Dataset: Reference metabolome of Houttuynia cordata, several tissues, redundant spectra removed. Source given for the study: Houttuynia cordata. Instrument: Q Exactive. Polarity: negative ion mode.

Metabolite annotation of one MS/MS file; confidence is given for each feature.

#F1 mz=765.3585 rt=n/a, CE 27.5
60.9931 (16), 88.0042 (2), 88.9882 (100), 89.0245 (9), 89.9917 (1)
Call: Unknown.

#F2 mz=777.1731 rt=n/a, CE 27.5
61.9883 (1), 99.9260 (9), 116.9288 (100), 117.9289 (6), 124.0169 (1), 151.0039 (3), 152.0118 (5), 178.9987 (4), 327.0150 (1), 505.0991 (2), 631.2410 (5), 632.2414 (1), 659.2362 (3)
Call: Not annotated.

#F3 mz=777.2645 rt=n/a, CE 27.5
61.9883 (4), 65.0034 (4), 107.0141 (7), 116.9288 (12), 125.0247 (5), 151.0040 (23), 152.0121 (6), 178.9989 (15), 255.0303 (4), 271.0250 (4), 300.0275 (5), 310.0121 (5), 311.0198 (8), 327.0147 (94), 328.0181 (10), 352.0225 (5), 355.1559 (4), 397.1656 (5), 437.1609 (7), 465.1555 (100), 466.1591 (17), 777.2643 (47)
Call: Not annotated.

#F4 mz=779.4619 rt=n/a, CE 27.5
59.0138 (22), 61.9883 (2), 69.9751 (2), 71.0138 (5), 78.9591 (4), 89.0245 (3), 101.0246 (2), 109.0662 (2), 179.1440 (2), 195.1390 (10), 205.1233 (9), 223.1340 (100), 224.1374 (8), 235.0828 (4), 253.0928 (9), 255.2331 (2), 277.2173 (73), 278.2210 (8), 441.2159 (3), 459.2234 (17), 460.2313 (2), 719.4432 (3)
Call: No annotation.

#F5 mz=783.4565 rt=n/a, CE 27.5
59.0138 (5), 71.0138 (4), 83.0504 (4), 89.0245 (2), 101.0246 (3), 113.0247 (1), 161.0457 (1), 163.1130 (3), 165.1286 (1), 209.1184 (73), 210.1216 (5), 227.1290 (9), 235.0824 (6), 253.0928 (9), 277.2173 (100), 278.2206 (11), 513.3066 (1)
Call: Unknown.

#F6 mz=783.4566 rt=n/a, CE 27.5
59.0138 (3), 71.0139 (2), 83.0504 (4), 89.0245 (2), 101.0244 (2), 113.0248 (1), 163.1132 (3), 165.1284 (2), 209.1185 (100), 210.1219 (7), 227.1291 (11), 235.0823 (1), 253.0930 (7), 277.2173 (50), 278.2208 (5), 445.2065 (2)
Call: No confident match or formula.

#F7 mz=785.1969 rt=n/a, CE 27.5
85.0297 (12, C4H5O2-), 93.0347 (8, C6H5O-), 96.9602 (5), 133.0295 (5, C8H5O2-), 173.0462 (5, C7H9O5-), 191.0563 (100, C7H11O6-), 192.0598 (5), 255.0298 (7), 285.0403 (7, C15H9O6-), 297.0405 (27, C16H9O6-), 298.0472 (8), 299.0553 (4, C16H11O6-), 301.0354 (4, C15H9O7-), 327.0511 (26, C17H11O7-), 337.0930 (12, C16H17O8-), 339.0493 (4), 357.0615 (20, C18H13O8-), 446.0645 (23, C24H14O9-•), 447.0941 (60, C21H19O11-), 448.0970 (8), 593.1305 (63, C30H25O13-), 594.1341 (12)
Call: Likely formula C37H38O19 ([M-H]-, ion C37H37O19-). Likely class: Flavonoids.

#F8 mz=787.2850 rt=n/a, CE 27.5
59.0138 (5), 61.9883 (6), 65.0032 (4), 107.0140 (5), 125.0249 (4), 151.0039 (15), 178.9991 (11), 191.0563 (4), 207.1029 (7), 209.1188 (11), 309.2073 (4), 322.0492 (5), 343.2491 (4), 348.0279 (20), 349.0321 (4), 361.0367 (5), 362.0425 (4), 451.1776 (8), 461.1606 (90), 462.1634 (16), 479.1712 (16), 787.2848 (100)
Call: No confident match or formula.

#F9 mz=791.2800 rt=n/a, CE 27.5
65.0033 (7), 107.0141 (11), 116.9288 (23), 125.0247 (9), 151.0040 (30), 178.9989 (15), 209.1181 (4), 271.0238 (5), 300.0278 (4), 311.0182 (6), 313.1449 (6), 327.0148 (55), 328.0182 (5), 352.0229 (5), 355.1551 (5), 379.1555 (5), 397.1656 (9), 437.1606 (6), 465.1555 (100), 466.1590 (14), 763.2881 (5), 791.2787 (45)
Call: No confident match or formula.

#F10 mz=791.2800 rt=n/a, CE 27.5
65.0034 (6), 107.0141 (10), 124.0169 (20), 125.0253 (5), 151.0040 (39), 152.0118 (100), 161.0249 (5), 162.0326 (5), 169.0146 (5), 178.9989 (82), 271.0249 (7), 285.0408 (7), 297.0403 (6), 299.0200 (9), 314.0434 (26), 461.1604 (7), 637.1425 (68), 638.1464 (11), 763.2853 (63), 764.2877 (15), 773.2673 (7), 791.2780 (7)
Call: Not annotated.

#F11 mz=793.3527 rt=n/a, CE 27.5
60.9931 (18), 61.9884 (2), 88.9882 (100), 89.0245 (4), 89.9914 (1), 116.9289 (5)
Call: Not annotated.

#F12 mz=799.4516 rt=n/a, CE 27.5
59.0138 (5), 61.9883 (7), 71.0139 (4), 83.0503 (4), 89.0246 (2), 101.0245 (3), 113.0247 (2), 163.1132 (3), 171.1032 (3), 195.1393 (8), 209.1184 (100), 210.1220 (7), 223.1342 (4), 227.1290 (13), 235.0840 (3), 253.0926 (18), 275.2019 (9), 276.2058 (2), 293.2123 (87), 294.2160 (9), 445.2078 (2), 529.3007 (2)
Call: Unassigned.

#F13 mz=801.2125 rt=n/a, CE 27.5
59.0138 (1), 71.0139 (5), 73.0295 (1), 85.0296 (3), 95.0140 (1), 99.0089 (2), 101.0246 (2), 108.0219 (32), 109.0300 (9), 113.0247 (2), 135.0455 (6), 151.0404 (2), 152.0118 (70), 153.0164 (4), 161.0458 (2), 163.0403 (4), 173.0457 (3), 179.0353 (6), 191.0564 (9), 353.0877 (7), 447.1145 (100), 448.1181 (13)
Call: Unassigned.

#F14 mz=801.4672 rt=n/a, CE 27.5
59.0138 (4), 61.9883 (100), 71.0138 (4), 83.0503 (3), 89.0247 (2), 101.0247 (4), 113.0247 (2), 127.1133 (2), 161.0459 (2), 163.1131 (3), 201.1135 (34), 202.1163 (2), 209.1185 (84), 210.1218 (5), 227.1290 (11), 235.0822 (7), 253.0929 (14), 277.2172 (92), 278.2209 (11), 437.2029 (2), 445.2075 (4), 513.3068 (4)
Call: Unknown.

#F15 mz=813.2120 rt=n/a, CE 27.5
59.0138 (8, C2H3O2-), 85.0661 (3), 109.0298 (2), 113.0611 (3), 131.0717 (20, C6H11O3-), 139.0403 (3), 151.0040 (5), 153.0197 (3), 173.0822 (6, C8H13O4-), 178.9988 (3), 183.0300 (6, C8H7O5-), 227.0358 (2), 243.0298 (7, C13H7O5-), 255.0299 (20), 256.0339 (2), 271.0247 (45), 272.0288 (5), 299.0205 (2), 300.0277 (100, C15H8O7-•), 301.0325 (15), 595.1310 (97, C26H27O16-), 596.1342 (17)
Call: The ion is C35H41O22-.

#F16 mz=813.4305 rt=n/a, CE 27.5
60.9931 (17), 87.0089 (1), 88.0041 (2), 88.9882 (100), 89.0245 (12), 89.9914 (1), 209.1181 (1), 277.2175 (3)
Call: No confident match or formula.

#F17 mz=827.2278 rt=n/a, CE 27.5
59.0138 (2), 107.0139 (2), 121.0302 (1), 131.0716 (3), 151.0040 (9), 163.0042 (2), 178.9989 (5), 226.0271 (1), 227.0351 (2), 243.0299 (6, C13H7O5-), 254.0234 (2), 255.0299 (18), 256.0332 (2), 271.0247 (36), 272.0289 (4), 283.0251 (1), 299.0208 (1), 300.0277 (78, C15H8O7-•), 301.0347 (34, C15H9O7-), 302.0391 (3), 609.1478 (100, C27H29O16-), 610.1509 (19)
Call: The ion is C36H43O22-.

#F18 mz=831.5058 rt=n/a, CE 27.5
59.0137 (2), 78.9591 (87, O3P-), 80.9653 (2), 96.9698 (20, H2O4P-), 134.9855 (1), 152.9962 (23, C3H6O5P-), 223.0014 (8, C6H8O7P-), 241.0120 (36, C6H10O8P-), 242.0153 (1), 255.2331 (64, C16H31O2-), 256.2368 (5), 259.0222 (2), 277.2174 (41, C18H29O2-), 278.2210 (4), 297.0384 (2), 315.0489 (1), 391.2256 (7, C19H36O6P-), 413.2109 (1), 553.2775 (7, C25H46O11P-), 571.2892 (1), 575.2648 (1), 831.5050 (100, C43H76O13P- precursor)
Call: Level 3: PI 16:0_18:3 | C43H77O13P | [M-H]-. Chain lengths come from the fragments; sn-positions and double-bond positions are open.

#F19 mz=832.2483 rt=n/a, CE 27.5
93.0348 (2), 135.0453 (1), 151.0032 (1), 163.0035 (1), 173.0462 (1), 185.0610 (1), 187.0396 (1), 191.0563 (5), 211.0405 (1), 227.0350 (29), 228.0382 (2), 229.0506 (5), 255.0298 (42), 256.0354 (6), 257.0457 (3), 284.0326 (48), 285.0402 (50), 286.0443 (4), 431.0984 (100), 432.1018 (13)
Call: Not annotated.

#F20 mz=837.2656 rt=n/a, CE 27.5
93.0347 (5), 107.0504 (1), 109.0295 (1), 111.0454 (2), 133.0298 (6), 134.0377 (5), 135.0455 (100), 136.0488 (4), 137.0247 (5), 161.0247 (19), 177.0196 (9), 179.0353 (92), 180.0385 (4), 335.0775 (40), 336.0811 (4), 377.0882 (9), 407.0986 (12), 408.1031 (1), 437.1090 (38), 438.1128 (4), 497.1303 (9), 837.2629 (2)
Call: Unknown.

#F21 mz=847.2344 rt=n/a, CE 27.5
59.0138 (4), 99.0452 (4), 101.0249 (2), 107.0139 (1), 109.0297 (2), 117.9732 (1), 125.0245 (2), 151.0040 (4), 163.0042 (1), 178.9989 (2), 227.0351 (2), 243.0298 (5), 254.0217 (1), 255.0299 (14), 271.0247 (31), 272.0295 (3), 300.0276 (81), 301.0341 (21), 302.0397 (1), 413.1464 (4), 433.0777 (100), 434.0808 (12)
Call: Unknown.

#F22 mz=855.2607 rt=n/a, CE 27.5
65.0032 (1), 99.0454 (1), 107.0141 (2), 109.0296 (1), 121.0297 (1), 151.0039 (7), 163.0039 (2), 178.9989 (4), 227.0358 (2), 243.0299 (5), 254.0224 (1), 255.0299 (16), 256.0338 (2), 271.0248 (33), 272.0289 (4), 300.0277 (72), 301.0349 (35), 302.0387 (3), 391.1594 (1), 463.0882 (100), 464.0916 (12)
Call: Not annotated.

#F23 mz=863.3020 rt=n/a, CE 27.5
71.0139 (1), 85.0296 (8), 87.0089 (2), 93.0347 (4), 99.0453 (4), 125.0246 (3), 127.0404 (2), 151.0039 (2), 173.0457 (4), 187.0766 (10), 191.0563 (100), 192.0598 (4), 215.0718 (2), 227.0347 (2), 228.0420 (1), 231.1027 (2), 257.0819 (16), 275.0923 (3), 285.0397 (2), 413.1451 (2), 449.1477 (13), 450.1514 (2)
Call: Not annotated.

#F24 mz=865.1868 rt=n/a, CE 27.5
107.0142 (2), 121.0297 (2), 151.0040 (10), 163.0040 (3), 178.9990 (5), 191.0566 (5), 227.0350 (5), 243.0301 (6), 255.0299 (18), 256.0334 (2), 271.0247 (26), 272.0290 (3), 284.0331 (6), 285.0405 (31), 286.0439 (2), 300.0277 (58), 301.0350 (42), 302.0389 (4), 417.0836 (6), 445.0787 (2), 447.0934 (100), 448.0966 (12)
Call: Unassigned.

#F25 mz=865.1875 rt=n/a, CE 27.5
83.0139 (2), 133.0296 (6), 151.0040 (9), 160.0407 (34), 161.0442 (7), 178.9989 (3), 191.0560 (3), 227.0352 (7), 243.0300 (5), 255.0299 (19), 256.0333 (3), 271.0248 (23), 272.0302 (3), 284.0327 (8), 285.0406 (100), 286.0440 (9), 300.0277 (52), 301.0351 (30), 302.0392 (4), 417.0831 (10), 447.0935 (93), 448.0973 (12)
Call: Not annotated.
